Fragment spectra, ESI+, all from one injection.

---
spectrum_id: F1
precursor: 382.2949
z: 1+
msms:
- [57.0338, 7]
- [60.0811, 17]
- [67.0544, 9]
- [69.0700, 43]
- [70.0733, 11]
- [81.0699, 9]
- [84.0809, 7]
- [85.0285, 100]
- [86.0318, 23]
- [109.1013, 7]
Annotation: Composition C22H40NO4+; not identified further. Likely class: Fatty Acyls. Estimated probability 0.99. Observed at 5.3 min. Collision energy 53.
Assigned peaks: 109.1013 C8H13+; 85.0285 C4H5O2+; 84.0809 C5H10N+; 81.0699 C6H9+; 69.0700 C5H9+; 67.0544 C5H7+; 60.0811 C3H10N+; 57.0338 C3H5O+

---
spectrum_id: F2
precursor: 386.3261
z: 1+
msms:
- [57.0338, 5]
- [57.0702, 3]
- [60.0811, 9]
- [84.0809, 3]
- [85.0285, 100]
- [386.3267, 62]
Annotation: Composition C22H44NO4+; not identified further. Likely class: Fatty Acyls. Estimated probability 1.00. Observed at 5.3 min. Collision energy 53.
Assigned peaks: 386.3267 C22H44NO4+ (precursor); 85.0285 C4H5O2+; 60.0811 C3H10N+; 57.0338 C3H5O+

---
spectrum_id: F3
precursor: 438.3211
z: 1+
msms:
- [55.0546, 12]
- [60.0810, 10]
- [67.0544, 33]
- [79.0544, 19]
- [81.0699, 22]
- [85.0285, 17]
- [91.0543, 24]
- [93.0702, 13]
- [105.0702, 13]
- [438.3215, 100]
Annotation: [M+H]+ of CAR 18:3;O, C25H43NO5 (rule-based lipid annotation). Observed at 5.5 min. Collision energy 53.
Assigned peaks: 438.3215 C25H44NO5+ (precursor); 105.0702 C8H9+; 93.0702 C7H9+; 91.0543 C7H7+; 85.0285 C4H5O2+; 81.0699 C6H9+; 79.0544 C6H7+; 67.0544 C5H7+; 60.0810 C3H10N+; 55.0546 C4H7+

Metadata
Source: Mus musculus
Acquired on: Thermo Q Exactive Orbitrap
Study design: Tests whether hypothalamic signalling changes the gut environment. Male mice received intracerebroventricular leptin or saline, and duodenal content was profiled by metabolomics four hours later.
Treatment: intracerebroventricular leptin
Time: 4 h after injection
Dose: 3 µg per mouse
Material: duodenum intestinal content
Sample: chromatography: HILIC; Merck SeQuant ZIC-HILIC (150 x 2.1 mm, 5 µm)
Project: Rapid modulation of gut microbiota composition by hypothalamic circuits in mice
